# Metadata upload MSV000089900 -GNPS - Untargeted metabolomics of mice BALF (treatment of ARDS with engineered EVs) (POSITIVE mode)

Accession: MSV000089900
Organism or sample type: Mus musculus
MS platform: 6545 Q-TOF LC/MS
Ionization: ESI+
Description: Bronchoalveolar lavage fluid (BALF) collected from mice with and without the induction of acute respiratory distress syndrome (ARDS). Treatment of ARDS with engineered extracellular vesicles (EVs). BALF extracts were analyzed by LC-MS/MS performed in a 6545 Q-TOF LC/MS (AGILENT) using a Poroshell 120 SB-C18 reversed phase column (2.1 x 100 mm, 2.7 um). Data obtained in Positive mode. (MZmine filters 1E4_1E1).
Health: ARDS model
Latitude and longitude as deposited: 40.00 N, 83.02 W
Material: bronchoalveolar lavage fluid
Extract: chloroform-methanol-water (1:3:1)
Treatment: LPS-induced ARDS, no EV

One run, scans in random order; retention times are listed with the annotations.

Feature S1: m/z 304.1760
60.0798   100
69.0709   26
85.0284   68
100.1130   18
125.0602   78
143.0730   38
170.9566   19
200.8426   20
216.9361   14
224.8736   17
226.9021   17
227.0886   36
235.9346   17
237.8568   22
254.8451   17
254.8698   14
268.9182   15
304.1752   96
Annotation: Fragments are those of a acylcarnitine. Mass fits CAR 7:1;O2, C14H25NO6, as [M+H]+. The places of the oxygens and of any double bond are not determined. RT = 5.1 min.
Peaks:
60.0798: C3H10N+
69.0709: C5H9+
85.0284: C4H5O2+
100.1130: C6H14N+
125.0602: C7H9O2+ loss of C7H17NO4
304.1752: precursor

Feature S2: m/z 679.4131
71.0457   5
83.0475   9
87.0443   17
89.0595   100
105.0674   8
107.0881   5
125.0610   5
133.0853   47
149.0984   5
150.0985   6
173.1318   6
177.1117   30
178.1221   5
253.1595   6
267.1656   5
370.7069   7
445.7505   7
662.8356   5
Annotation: C30H62O16, seen as [M+H]+; assigned to HO-PEG15-OH, OCCOCCOCCOCCOCCOCCOCCOCCOCCOCCOCCOCCOCCOCCOCCO. RT = 9.9 min.
Peaks:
83.0475: C5H7O+
87.0443: C4H7O2+
89.0595: C4H9O2+ from *CCOCCO
125.0610: C7H9O2+
133.0853: C6H13O3+ from *CCOCCOCCO
173.1318: C13H17+
177.1117: C8H17O4+ from *CCOCCOCCOCCO
253.1595: C18H21O+
Chance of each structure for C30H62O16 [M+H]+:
HO-PEG15-OH, OCCOCCOCCOCCOCCOCCOCCOCCOCCOCCOCCOCCOCCOCCOCCO, p=95%
something else, p=5%

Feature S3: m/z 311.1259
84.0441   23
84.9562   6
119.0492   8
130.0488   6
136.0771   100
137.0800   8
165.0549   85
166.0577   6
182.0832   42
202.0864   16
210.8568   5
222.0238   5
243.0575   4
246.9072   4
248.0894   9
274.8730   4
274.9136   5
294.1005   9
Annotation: Glutamyltyrosine, C14H18N2O6, [M+H]+, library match (level 2). SMILES NC(CCC(=O)NC(Cc1ccc(O)cc1)C(=O)O)C(=O)O Isomers are not excluded. Belongs to Carboxylic acids and derivatives. RT = 4.6 min.
Peaks:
84.0441: C4H6NO+
119.0492: C8H7O+ loss of C6H12N2O5
130.0488: C5H8NO3+ from *C(=O)CCC(N)C(=O)O
136.0771: C8H10NO+ tyrosine immonium
165.0549: C9H9O3+ from *C(Cc1ccc(O)cc1)C(=O)O
182.0832: C9H12NO3+ from *NC(Cc1ccc(O)cc1)C(=O)O
202.0864: C12H12NO2+ loss of C2H7NO4
248.0894: C13H14NO4+ loss of CH5NO2
294.1005: C14H16NO6+ loss of NH3

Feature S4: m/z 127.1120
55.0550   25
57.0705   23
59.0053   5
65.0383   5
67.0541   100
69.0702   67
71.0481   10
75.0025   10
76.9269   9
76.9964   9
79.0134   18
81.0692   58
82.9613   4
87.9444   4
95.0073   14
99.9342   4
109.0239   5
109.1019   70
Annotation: Likely formula C8H14O ([M+H]+, ion C8H15O+). Likely class: Organooxygen compounds. RT = 9.5 min.
Peaks:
55.0550: C4H7+ loss of C4H8O
57.0705: C4H9+ loss of C4H6O
65.0383: C5H5+ loss of C3H10O
67.0541: C5H7+ loss of C3H8O
69.0702: C5H9+ loss of C3H6O
71.0481: C4H7O+ loss of C4H8
81.0692: C6H9+ loss of C2H6O
109.1019: C8H13+ loss of H2O
Chance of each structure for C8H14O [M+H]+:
sulcatone, CC(=O)CCC=C(C)C, p=22%
5-Octen-2-one, CCC=CCCC(C)=O, p=7%
3,3-dimethylcyclohexan-1-one, CC1(C)CCCC(=O)C1, p=4%
5-Methyl-5-hepten-2-one, CC=C(C)CCC(C)=O, p=3%
something else, p=64%

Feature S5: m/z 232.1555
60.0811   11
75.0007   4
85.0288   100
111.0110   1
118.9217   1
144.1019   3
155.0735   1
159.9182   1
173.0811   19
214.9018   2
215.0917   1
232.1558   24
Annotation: [M+H]+ of CAR 4:0, C11H21NO4 (rule-based lipid annotation). RT = 4.1 min.
Peaks:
60.0811: C3H10N+ loss of C8H12O4
85.0288: C4H5O2+ loss of C7H17NO2
173.0811: C8H13O4+ loss of C3H9N
232.1558: precursor

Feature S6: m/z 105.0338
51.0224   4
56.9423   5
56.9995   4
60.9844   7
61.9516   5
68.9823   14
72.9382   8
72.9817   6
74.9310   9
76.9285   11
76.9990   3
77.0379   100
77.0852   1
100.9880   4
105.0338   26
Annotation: Ion formula C7H5O+; adduct and structure open. RT = 6.5 min.
Peaks:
77.0379: C6H5+ loss of CO
105.0338: precursor
Chance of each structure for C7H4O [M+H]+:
hept-2-en-4,6-diynal, C#CC#CC=CC=O, p=10%
something else, p=90%

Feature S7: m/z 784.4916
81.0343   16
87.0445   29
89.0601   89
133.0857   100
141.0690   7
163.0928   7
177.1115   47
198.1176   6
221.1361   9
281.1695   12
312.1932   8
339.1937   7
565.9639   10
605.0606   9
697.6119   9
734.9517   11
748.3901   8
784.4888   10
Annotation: C34H70O18, seen as [M+NH4]+; assigned to HO-PEG17-OH, OCCOCCOCCOCCOCCOCCOCCOCCOCCOCCOCCOCCOCCOCCOCCOCCOCCO. Likely class: Organooxygen compounds. RT = 10.3 min.
Peaks:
81.0343: C5H5O+
87.0445: C4H7O2+
89.0601: C4H9O2+ from *CCOCCO
133.0857: C6H13O3+ from *CCOCCOCCO
141.0690: C11H9+
177.1115: C8H17O4+ from *CCOCCOCCOCCO
221.1361: C10H21O5+ from *CCOCCOCCOCCOCCO
339.1937: C22H27O3+
784.4888: precursor
Chance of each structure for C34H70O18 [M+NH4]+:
HO-PEG17-OH, OCCOCCOCCOCCOCCOCCOCCOCCOCCOCCOCCOCCOCCOCCOCCOCCOCCO, p=100%
something else, p=0%

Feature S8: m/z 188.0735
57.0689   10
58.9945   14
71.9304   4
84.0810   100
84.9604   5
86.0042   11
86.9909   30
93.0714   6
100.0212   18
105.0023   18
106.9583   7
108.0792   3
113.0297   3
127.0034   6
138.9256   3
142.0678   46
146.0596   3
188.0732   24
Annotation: Likely formula C8H13NO2S ([M+H]+, ion C8H14NO2S+). Likely class: Carboxylic acids and derivatives. RT = 7.3 min.
Peaks:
57.0689: C4H9+ loss of C4H5NO2S
58.9945: C2H3S+ loss of C6H11NO2
84.0810: C5H10N+ loss of C3H4O2S
86.9909: C3H3OS+ loss of C5H11NO
93.0714: C7H9+ loss of CH5NO2S
100.0212: C4H6NS+ loss of C4H8O2
105.0023: C3H5O2S+ loss of C5H9N
142.0678: C7H12NS+ loss of CH2O2
188.0732: precursor
Chance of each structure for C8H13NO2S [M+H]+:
2-butan-2-yl-4,5-dihydro-1,3-thiazole-4-carboxylic acid, CCC(C)C1=NC(C(=O)O)CS1, p=34%
CCCCC1=NC(C(=O)O)CS1 (in silico), p=11%
something else, p=55%

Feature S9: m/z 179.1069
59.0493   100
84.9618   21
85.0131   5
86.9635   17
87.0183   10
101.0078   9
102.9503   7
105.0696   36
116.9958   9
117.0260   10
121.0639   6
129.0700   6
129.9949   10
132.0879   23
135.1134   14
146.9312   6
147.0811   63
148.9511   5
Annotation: Likely formula C11H14O2 ([M+H]+, ion C11H15O2+). RT = 9.1 min.
Peaks:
59.0493: C3H7O+ loss of C8H8O
105.0696: C8H9+ loss of C3H6O2
121.0639: C8H9O+ loss of C3H6O
129.0700: C10H9+ loss of CH6O2
147.0811: C10H11O+ loss of CH4O
Chance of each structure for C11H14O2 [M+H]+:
Methyl 4-phenylbutanoate, COC(=O)CCCc1ccccc1, p=28%
something else, p=72%

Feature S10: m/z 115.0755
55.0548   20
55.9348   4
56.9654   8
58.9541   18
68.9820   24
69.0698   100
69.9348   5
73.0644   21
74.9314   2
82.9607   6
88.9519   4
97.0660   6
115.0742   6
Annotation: Likely formula C6H10O2 ([M+H]+, ion C6H11O2+). Likely class: Lactones. RT = 6.1 min.
Peaks:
55.0548: C4H7+ loss of C2H4O2
69.0698: C5H9+ loss of CH2O2
73.0644: C4H9O+ loss of C2H2O
97.0660: C6H9O+ loss of H2O
115.0742: precursor
Chance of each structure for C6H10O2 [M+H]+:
Caprolactone, O=C1CCCCCO1, p=14%
5-Hexanolide, CC1CCCC(=O)O1, p=10%
Gamma-Caprolactone, CCC1CCC(=O)O1, p=9%
CC1(C)COC(=O)C1, p=3%
something else, p=64%
